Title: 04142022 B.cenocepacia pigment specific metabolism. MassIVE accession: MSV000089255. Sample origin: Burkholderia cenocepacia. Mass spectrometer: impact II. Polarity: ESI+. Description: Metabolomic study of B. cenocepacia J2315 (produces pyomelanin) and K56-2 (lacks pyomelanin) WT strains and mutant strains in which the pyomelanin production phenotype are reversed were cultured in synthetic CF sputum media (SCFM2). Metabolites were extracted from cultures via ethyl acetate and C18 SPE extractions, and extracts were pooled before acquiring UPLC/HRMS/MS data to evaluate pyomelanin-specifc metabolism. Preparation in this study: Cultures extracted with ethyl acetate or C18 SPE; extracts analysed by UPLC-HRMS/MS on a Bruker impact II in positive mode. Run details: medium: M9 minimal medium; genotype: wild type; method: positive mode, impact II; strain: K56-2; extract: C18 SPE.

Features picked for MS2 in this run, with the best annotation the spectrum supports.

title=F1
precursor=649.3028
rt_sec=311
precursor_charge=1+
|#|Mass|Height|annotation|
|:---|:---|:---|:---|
|1|86.0601|16|C4H8NO+|
|2|113.0708|11|C5H9N2O+|
|3|114.0547|24|C5H8NO2+|
|4|125.0956|8|C8H13O+|
|5|131.0812|100||
|6|132.0836|6||
|7|159.0760|65|C6H11N2O3+|
|8|160.0786|6||
|9|173.0549|7|C6H9N2O4+|
|10|191.0662|23|C6H11N2O5+|
|11|200.1028|5|C8H14N3O3+|
|12|218.1132|21|C8H16N3O4+|
|13|219.0609|8|C7H11N2O6+|
|14|254.0768|6|C10H12N3O5+|
|15|272.0874|17|C10H14N3O6+|
|16|283.1656|6||
|17|285.1184|4||
|18|290.0981|5|C10H16N3O7+|
|19|331.1248|6|C12H19N4O7+|
|20|349.1346|10||
|21|414.1867|4||
|22|432.1978|4||
|23|501.2180|6|C21H33N4O10+|
|24|519.2282|12|C21H35N4O11+|
|25|520.2322|4||
|26|631.2927|17|C26H43N6O12+|
|27|632.2941|6||
|28|649.3030|90|C26H45N6O13+ precursor|
-> Ion C26H45N6O13+, likely [M+H]+ of C26H44N6O13; structure open.

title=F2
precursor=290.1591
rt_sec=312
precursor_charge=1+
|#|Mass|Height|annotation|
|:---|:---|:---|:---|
|1|69.0333|5|C4H5O+|
|2|79.0540|4|C6H7+|
|3|81.0696|5|C6H9+|
|4|83.0855|5|C6H11+|
|5|84.0441|3||
|6|86.0597|3||
|7|97.1009|14|C7H13+|
|8|102.0546|13|C4H8NO2+|
|9|107.0853|2||
|10|112.0389|45|C5H6NO2+|
|11|113.0422|3||
|12|114.0548|3||
|13|115.0388|9|C5H7O3+|
|14|125.0957|14|C8H13O+|
|15|130.0494|100|C5H8NO3+|
|16|131.0527|6||
|17|131.0814|3||
|18|148.0601|50|C5H10NO4+|
|19|149.0627|3||
|20|272.1488|65|C13H22NO5+|
|21|273.1514|9||
|22|290.1593|24|C13H24NO6+ precursor|
-> Ion C13H24NO6+, likely [M+H]+ of C13H23NO6; structure open. Class: Carboxylic acids and derivatives.
Ranked candidates for C13H23NO6 [M+H]+: 15% 2-(3-hydroxyoctanoylamino)pentanedioic acid, CCCCCC(O)CC(=O)NC(CCC(=O)O)C(=O)O (in silico); 3% O=C(O)CCC(NC(=O)CCCCCCCO)C(=O)O (in silico); 82% other

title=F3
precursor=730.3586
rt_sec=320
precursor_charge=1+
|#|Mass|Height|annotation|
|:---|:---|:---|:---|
|1|70.0650|41|C4H8N+|
|2|84.0806|7|C5H10N+|
|3|101.1073|3||
|4|129.1022|14|C6H13N2O+|
|5|130.0861|4|C6H12NO2+|
|6|147.1128|19|C6H15N2O2+|
|7|167.0814|5|C8H11N2O2+|
|8|215.0847|2||
|9|217.1335|39|C13H17N2O+|
|10|218.1362|5||
|11|226.1549|17|C11H20N3O2+|
|12|227.1569|2||
|13|243.0802|4||
|14|244.1655|100|C11H22N3O3+|
|15|245.1285|6|C14H17N2O2+|
|16|245.1683|11||
|17|257.0963|2||
|18|340.1326|15||
|19|341.1369|2||
|20|391.2337|4||
|21|488.2875|3||
|22|730.3586|96|C35H52N7O8S+ precursor|
-> Ion C35H52N7O8S+, likely [M+H]+ of C35H51N7O8S; structure open. Class: Carboxylic acids and derivatives.

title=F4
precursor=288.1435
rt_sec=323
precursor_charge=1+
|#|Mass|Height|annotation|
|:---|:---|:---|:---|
|1|70.0655|5|C4H8N+|
|2|71.0853|4||
|3|84.0442|5|C4H6NO+|
|4|86.0601|4||
|5|97.1012|4||
|6|99.0805|10|C6H11O+|
|7|102.0545|9|C4H8NO2+|
|8|110.0709|5||
|9|112.0390|48|C5H6NO2+|
|10|115.0393|9|C5H7O3+|
|11|125.0963|4||
|12|130.0496|100|C5H8NO3+|
|13|131.0520|6||
|14|141.0910|32|C8H13O2+|
|15|148.0599|41|C5H10NO4+|
|16|150.0756|5|C5H12NO4+|
|17|156.1017|8|C8H14NO2+|
|18|224.1276|4||
|19|270.1331|14|C13H20NO5+|
|20|272.1487|17||
|21|288.1442|20|C13H22NO6+ precursor|
-> Ion C13H22NO6+, likely [M+H]+ of C13H21NO6; structure open. Class: Carboxylic acids and derivatives.
Ranked candidates for C13H21NO6 [M+H]+: 17% CCCCCC(=O)CC(=O)NC(CCC(=O)O)C(=O)O (in silico); 83% other

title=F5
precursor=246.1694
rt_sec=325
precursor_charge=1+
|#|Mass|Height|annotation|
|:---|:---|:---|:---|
|1|86.0597|100|C4H8NO+|
|2|87.0440|8|C4H7O2+|
|3|104.0705|14|C4H10NO2+|
|4|112.0398|9|C5H6NO2+|
|5|120.0804|5||
|6|125.0955|8|C8H13O+|
|7|210.1499|9||
|8|228.1597|28|C12H22NO3+|
|9|246.1689|20|C12H24NO4+ precursor|
-> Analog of 3-hydroxytetradecanoyl GABA (CCCCCCCCCCCC(O)CC(=O)NCCCC(=O)O); mass difference -84.0939, -C6H12. Likely C12H23NO4, observed as [M+H]+. Reads as C6H12 fewer (shorter chain). The link is tentative.

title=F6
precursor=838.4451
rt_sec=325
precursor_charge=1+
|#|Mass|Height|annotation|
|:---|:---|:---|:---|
|1|70.0648|8|C4H8N+|
|2|155.0813|14|C7H11N2O2+|
|3|183.1493|19|C10H19N2O+|
|4|211.1442|4|C11H19N2O2+|
|5|217.1337|13|C13H17N2O+|
|6|230.1132|50|C9H16N3O4+|
|7|231.1169|5||
|8|240.1716|5||
|9|245.1281|17|C14H17N2O2+|
|10|246.1319|3||
|11|252.1339|24|C12H18N3O3+|
|12|253.1373|3||
|13|268.1658|4|C13H22N3O3+|
|14|337.2233|84||
|15|338.2265|15||
|16|365.2179|59||
|17|366.2216|12||
|18|399.2024|5||
|19|440.2501|3||
|20|462.2711|3||
|21|484.2913|4||
|22|512.2875|3||
|23|577.2968|3||
|24|581.3453|3||
|25|594.3240|16|C27H44N7O8+|
|26|595.3274|6||
|27|609.3392|3||
|28|838.4449|100|C41H60N9O10+ precursor|
-> Ion C41H60N9O10+, likely [M+H]+ of C41H59N9O10; structure open. Class: Peptidomimetics.
Ranked candidates for C41H59N9O10 [M+H]+: 43% CCC(C)C(NC(=O)C1CCCN1C(=O)CNC(=O)C1CCCN1C(=O)C(Cc1ccccc1)NC(=O)C1CCCN1)C(=O)N1CCCC1C(=O)NC(CC(N)=O)C(=O)O; 3% CC(C)CC(NC(=O)C1CCCN1C(=O)CNC(=O)C1CCCN1C(=O)C(Cc1ccccc1)NC(=O)C1CCCN1)C(=O)N1CCCC1C(=O)NC(CC(N)=O)C(=O)O (in silico); 54% other

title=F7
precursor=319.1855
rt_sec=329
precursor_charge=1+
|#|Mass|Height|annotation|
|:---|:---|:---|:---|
|1|68.0494|8|C4H6N+|
|2|70.0650|13|C4H8N+|
|3|81.0696|3||
|4|83.0854|6|C6H11+|
|5|85.0757|2||
|6|86.0599|43|C4H8NO+|
|7|97.1010|12|C7H13+|
|8|98.0597|5|C5H8NO+|
|9|107.0855|2||
|10|113.0706|9|C5H9N2O+|
|11|114.0547|76|C5H8NO2+|
|12|115.0580|5||
|13|116.0703|15|C5H10NO2+|
|14|125.0959|9|C8H13O+|
|15|131.0812|67||
|16|132.0655|2||
|17|132.0836|5||
|18|144.0655|6|C6H10NO3+|
|19|159.0760|40|C6H11N2O3+|
|20|160.0789|3||
|21|177.0865|100|C6H13N2O4+|
|22|178.0891|8||
|23|273.1805|4||
|24|283.1650|2||
|25|301.1755|40|C14H25N2O5+|
|26|302.1782|7||
|27|319.1859|44|C14H27N2O6+ precursor|
-> Ion C14H27N2O6+, likely [M+H]+ of C14H26N2O6; structure open. Class: Carboxylic acids and derivatives.

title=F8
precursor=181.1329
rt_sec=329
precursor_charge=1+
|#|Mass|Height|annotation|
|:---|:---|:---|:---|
|1|107.0602|2||
|2|108.0685|2||
|3|121.0761|8|C7H9N2+|
|4|122.0791|2||
|5|133.0765|4|C8H9N2+|
|6|134.0835|10||
|7|136.0985|3||
|8|147.0911|2||
|9|148.0982|3||
|10|149.1071|100|C9H13N2+|
|11|150.1082|17||
|12|151.0876|2||
|13|151.1105|3||
|14|163.1225|10|C10H15N2+|
|15|164.1305|48|C10H16N2+•|
|16|165.1315|9||
|17|181.1333|89|C10H17N2O+ precursor|
-> The ion is C10H17N2O+.

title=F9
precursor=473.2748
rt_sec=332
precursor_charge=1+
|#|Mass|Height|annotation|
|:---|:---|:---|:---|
|1|70.0648|48|C4H8N+|
|2|86.0962|2||
|3|120.0805|9|C8H10N+|
|4|183.1487|2||
|5|217.1337|12|C13H17N2O+|
|6|229.1542|100|C11H21N2O3+|
|7|230.1578|10||
|8|245.1278|9|C14H17N2O2+|
|9|376.2224|4||
|10|473.2754|23|C25H37N4O5+ precursor|
-> Ion C25H37N4O5+, likely [M+H]+ of C25H36N4O5; structure open. Class: Polypeptides.
Ranked candidates for C25H36N4O5 [M+H]+: 16% CCC(C)C(NC(=O)C1CCCN1C(=O)C(Cc1ccccc1)NC(=O)C1CCCN1)C(=O)O (in silico); 5% CC(C)CC(NC(=O)C1CCCN1C(=O)C(Cc1ccccc1)NC(=O)C1CCCN1)C(=O)O (in silico); 79% other

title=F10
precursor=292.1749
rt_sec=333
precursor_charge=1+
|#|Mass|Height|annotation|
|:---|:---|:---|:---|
|1|69.0329|3|C4H5O+|
|2|71.0488|17||
|3|79.0542|3|C6H7+|
|4|81.0699|3|C6H9+|
|5|83.0855|4|C6H11+|
|6|86.0598|17|C4H8NO+|
|7|87.0442|3||
|8|97.1012|11|C7H13+|
|9|99.0440|3|C5H7O2+|
|10|104.0706|23|C4H10NO2+|
|11|114.0551|3|C5H8NO2+|
|12|115.0386|3|C5H7O3+|
|13|117.0549|4||
|14|125.0962|6|C8H13O+|
|15|130.0494|3||
|16|132.0656|13|C5H10NO3+|
|17|150.0757|100|C5H12NO4+|
|18|151.0783|6||
|19|156.1022|4||
|20|158.1184|2||
|21|226.1441|2|C12H20NO3+|
|22|228.1583|4||
|23|272.1491|7||
|24|274.1649|27|C13H24NO5+|
|25|275.1679|4||
|26|292.1752|30|C13H26NO6+ precursor|
-> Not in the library, but it fragments like a known compound (CCCCCC(O)CC(=O)NC(CCO)C(=O)O) offset by +30.0106 = +CH2O. Formula C13H25NO6, [M+H]+. The link is tentative.

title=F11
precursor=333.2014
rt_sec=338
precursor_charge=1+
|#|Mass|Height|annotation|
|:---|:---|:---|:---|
|1|68.0490|3||
|2|70.0650|6|C4H8N+|
|3|83.0851|4|C6H11+|
|4|86.0597|30|C4H8NO+|
|5|97.1006|6|C7H13+|
|6|113.0705|6|C5H9N2O+|
|7|114.0545|70|C5H8NO2+|
|8|115.0581|4||
|9|116.0701|7|C5H10NO2+|
|10|125.0959|3||
|11|131.0809|100||
|12|132.0665|3||
|13|132.0832|7||
|14|155.0809|3||
|15|158.0807|2||
|16|173.0916|56|C7H13N2O3+|
|17|174.0945|5||
|18|191.1020|35|C7H15N2O4+|
|19|192.1047|3||
|20|315.1907|20|C15H27N2O5+|
|21|316.1935|3||
|22|331.2090|3||
|23|333.2013|29|C15H29N2O6+ precursor|
-> Ion C15H29N2O6+, likely [M+H]+ of C15H28N2O6; structure open. Class: Carboxylic acids and derivatives.

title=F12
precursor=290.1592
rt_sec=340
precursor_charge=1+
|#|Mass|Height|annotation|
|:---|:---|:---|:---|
|1|69.0333|7|C4H5O+|
|2|70.0648|12|C4H8N+|
|3|71.0489|23|C4H7O+|
|4|71.0856|7|C5H11+|
|5|86.0600|20|C4H8NO+|
|6|87.0438|7|C4H7O2+|
|7|99.0799|11|C6H11O+|
|8|104.0704|17|C4H10NO2+|
|9|112.0395|13|C5H6NO2+|
|10|114.0548|8|C5H8NO2+|
|11|130.0494|25|C5H8NO3+|
|12|131.0818|5||
|13|132.0655|8|C5H10NO3+|
|14|141.0907|13|C8H13O2+|
|15|148.0598|10|C5H10NO4+|
|16|150.0759|59|C5H12NO4+|
|17|156.1017|50|C8H14NO2+|
|18|226.1426|30||
|19|272.1488|100|C13H22NO5+|
|20|273.1531|16||
|21|290.1601|15|C13H24NO6+ precursor|
-> Ion C13H24NO6+, likely [M+H]+ of C13H23NO6; structure open. Class: Carboxylic acids and derivatives.

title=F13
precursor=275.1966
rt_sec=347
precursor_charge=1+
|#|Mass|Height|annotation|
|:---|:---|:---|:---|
|1|68.0492|7|C4H6N+|
|2|70.0648|37|C4H8N+|
|3|71.0677|2||
|4|85.0757|15|C4H9N2+|
|5|86.0597|55|C4H8NO+|
|6|87.0627|3||
|7|96.0440|3||
|8|103.0863|3||
|9|109.1009|3||
|10|113.0706|3||
|11|114.0544|53|C5H8NO2+|
|12|115.0576|3||
|13|116.0701|49|C5H10NO2+|
|14|117.0731|3||
|15|127.1113|8|C8H15O+|
|16|131.0809|100||
|17|132.0651|10|C5H10NO3+|
|18|132.0829|8||
|19|149.0913|46|C5H13N2O3+|
|20|150.0938|3||
|21|212.1636|3||
|22|229.1902|2||
|23|257.1851|11|C13H25N2O3+|
|24|258.1866|2||
|25|275.1956|72|C13H27N2O4+ precursor|
-> Ion C13H27N2O4+, likely [M+H]+ of C13H26N2O4; structure open. Class: Carboxylic acids and derivatives.
Ranked candidates for C13H26N2O4 [M+H]+: 13% CCCCCCCC(=O)N(O)CCCC(N)C(=O)O (in silico); 87% other

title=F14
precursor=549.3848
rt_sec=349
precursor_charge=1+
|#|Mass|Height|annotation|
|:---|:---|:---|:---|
|1|70.0651|3||
|2|85.0760|4||
|3|86.0600|7|C4H8NO+|
|4|114.0549|11|C5H8NO2+|
|5|116.0706|10|C5H10NO2+|
|6|127.1118|3||
|7|131.0815|31||
|8|132.0656|3||
|9|132.0835|2||
|10|149.0920|13|C5H13N2O3+|
|11|257.1865|3||
|12|275.1965|100|C13H27N2O4+|
|13|276.1993|15||
-> The ion is C26H53N4O8+. Class: Carboxylic acids and derivatives.

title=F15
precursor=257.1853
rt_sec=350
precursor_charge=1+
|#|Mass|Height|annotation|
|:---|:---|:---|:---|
|1|70.0648|3||
|2|86.0600|32|C4H8NO+|
|3|113.0711|4||
|4|114.0548|47|C5H8NO2+|
|5|115.0571|3||
|6|127.1112|6|C8H15O+|
|7|131.0814|100||
|8|132.0648|7|C5H10NO3+|
|9|132.0851|7||
|10|257.1862|24|C13H25N2O3+ precursor|
-> Ion C13H25N2O3+, likely [M+H]+ of C13H24N2O3; structure open.

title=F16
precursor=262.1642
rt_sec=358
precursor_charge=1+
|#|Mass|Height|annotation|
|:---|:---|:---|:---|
|1|79.0542|2||
|2|81.0699|3||
|3|83.0852|4||
|4|84.0440|7|C4H6NO+|
|5|85.0518|3||
|6|87.0437|10|C4H7O2+|
|7|97.1010|13|C7H13+|
|8|102.0546|100|C4H8NO2+|
|9|103.0577|5||
|10|107.0853|2||
|11|120.0650|62|C4H10NO3+|
|12|121.0692|3||
|13|125.0956|14|C8H13O+|
|14|244.1534|23|C12H22NO4+|
|15|245.1560|3||
|16|262.1643|17|C12H24NO5+ precursor|
-> Ion C12H24NO5+, likely [M+H]+ of C12H23NO5; structure open.

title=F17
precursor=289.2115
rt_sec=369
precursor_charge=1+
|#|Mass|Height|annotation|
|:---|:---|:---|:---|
|1|70.0654|28|C4H8N+|
|2|72.0807|9|C4H10N+|
|3|82.0651|7|C5H8N+|
|4|84.0809|30|C5H10N+|
|5|86.0598|9|C4H8NO+|
|6|86.0964|14|C5H12N+|
|7|95.0853|5|C7H11+|
|8|98.0600|6|C5H8NO+|
|9|100.0756|100|C5H10NO+|
|10|101.0788|8||
|11|116.0704|7|C5H10NO2+|
|12|117.1021|5|C5H13N2O+|
|13|120.0809|24|C8H10N+|
|14|121.0839|7||
|15|127.1112|8|C8H15O+|
|16|128.0700|14|C6H10NO2+|
|17|130.0498|10|C5H8NO3+|
|18|130.0863|15|C6H12NO2+|
|19|131.0822|8||
|20|132.1017|5|C6H14NO2+|
|21|145.0962|22|C6H13N2O2+|
|22|148.0598|5|C5H10NO4+|
|23|163.1072|65|C6H15N2O3+|
|24|197.1289|7||
|25|212.2003|6|C13H26NO+|
|26|272.1492|5||
|27|272.2217|15||
|28|289.2115|56|C14H29N2O4+ precursor|
-> Ion C14H29N2O4+, likely [M+H]+ of C14H28N2O4; structure open. Class: Carboxylic acids and derivatives.

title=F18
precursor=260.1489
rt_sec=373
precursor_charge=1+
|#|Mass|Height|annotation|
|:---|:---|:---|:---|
|1|69.0346|3||
|2|71.0857|4||
|3|84.0437|5|C4H6NO+|
|4|86.0602|2||
|5|87.0437|8|C4H7O2+|
|6|99.0801|9|C6H11O+|
|7|102.0548|100|C4H8NO2+|
|8|103.0575|4||
|9|120.0653|14|C4H10NO3+|
|10|141.0911|10|C8H13O2+|
|11|156.1012|12|C8H14NO2+|
|12|224.1278|52|C12H18NO3+|
|13|225.1309|8||
|14|242.1385|22|C12H20NO4+|
|15|243.1410|3||
-> Ion C12H22NO5+, likely [M+H]+ of C12H21NO5; structure open.

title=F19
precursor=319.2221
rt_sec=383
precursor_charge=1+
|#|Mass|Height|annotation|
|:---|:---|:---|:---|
|1|68.0489|4|C4H6N+|
|2|69.0696|5|C5H9+|
|3|70.0649|35|C4H8N+|
|4|81.0690|4|C6H9+|
|5|85.0760|8|C4H9N2+|
|6|86.0599|50|C4H8NO+|
|7|95.0848|3||
|8|97.0645|6|C6H9O+|
|9|107.0857|5|C8H11+|
|10|113.0705|4|C5H9N2O+|
|11|114.0548|47|C5H8NO2+|
|12|116.0704|68|C5H10NO2+|
|13|117.0725|6||
|14|131.0811|88||
|15|132.0654|10|C5H10NO3+|
|16|135.1167|5|C10H15+|
|17|149.0915|31|C5H13N2O3+|
|18|169.1213|3||
|19|255.2062|4|C14H27N2O2+|
|20|283.1995|7||
|21|301.2112|26|C15H29N2O4+|
|22|302.2137|5||
|23|319.2225|100|C15H31N2O5+ precursor|
-> Ion C15H31N2O5+, likely [M+H]+ of C15H30N2O5; structure open.

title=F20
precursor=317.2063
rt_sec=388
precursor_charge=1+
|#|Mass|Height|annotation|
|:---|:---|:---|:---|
|1|68.0495|5|C4H6N+|
|2|70.0651|64|C4H8N+|
|3|86.0597|43|C4H8NO+|
|4|114.0551|43|C5H8NO2+|
|5|116.0703|100|C5H10NO2+|
|6|127.1118|6|C8H15O+|
|7|131.0812|47||
|8|132.0650|7|C5H10NO3+|
|9|149.0921|46|C5H13N2O3+|
|10|169.1223|38|C10H17O2+|
|11|253.1913|10|C14H25N2O2+|
|12|299.1963|34|C15H27N2O4+|
|13|300.2011|7||
|14|317.2057|10|C15H29N2O5+ precursor|
-> Ion C15H29N2O5+, likely [M+H]+ of C15H28N2O5; structure open. Class: Carboxylic acids and derivatives.

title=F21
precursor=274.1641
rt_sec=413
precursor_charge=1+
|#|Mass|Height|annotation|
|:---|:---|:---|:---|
|1|69.0333|5|C4H5O+|
|2|102.0548|16|C4H8NO2+|
|3|109.1012|5|C8H13+|
|4|112.0390|58|C5H6NO2+|
|5|113.0420|3||
|6|115.0389|11|C5H7O3+|
|7|127.1115|16|C8H15O+|
|8|130.0496|100|C5H8NO3+|
|9|131.0524|6||
|10|148.0601|52|C5H10NO4+|
|11|149.0631|3||
|12|274.1645|50|C13H24NO5+ precursor|
-> Ion C13H24NO5+, likely [M+H]+ of C13H23NO5; structure open.
Ranked candidates for C13H23NO5 [M+H]+: 33% Glu-C8:0, CCCCCCCC(=O)NC(CCC(=O)O)C(=O)O; 67% other

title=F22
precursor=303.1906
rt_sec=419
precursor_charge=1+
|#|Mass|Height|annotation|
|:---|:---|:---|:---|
|1|68.0493|17|C4H6N+|
|2|70.0650|11|C4H8N+|
|3|84.0442|3||
|4|85.0758|4||
|5|86.0599|39|C4H8NO+|
|6|96.0441|2||
|7|98.0596|4||
|8|109.1010|3||
|9|113.0706|11|C5H9N2O+|
|10|114.0547|100|C5H8NO2+|
|11|115.0578|6||
|12|116.0704|12|C5H10NO2+|
|13|127.1115|13|C8H15O+|
|14|130.0499|2||
|15|131.0812|75||
|16|132.0838|5||
|17|144.0653|5|C6H10NO3+|
|18|159.0759|68|C6H11N2O3+|
|19|160.0788|5||
|20|177.0866|96|C6H13N2O4+|
|21|178.0890|7||
|22|275.1964|3||
|23|285.1802|4|C14H25N2O4+|
|24|303.1909|30|C14H27N2O5+ precursor|
-> The ion is C14H27N2O5+. Class: Carboxylic acids and derivatives.
